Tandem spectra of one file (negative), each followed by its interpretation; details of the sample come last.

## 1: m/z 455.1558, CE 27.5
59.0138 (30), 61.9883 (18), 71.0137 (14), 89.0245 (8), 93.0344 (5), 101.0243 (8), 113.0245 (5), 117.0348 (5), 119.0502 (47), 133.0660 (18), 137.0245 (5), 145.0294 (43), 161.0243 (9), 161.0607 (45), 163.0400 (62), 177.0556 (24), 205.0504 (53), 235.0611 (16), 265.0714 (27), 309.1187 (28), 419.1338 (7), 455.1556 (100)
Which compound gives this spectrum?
Assigned ions: 205.0504 C11H9O4-, 163.0400 C9H7O3-. Composition C21H27O11-; not identified further.

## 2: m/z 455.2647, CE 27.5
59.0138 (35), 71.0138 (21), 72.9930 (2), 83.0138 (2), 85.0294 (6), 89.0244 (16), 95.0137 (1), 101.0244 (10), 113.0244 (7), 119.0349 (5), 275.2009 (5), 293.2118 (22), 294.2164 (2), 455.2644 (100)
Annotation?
Assigned ions: 71.0138 C3H3O2-, 59.0138 C2H3O2-. Likely formula C24H40O8 ([M-H]-, ion C24H39O8-).

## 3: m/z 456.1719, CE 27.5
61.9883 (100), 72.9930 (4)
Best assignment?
The ion is best explained as C17H30NO13-.

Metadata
Species named by the depositors: Forsythia viridissima
Acquired on: Q Exactive
Project: Reference metabolome of Forsythia viridissima, several tissues, redundant spectra removed
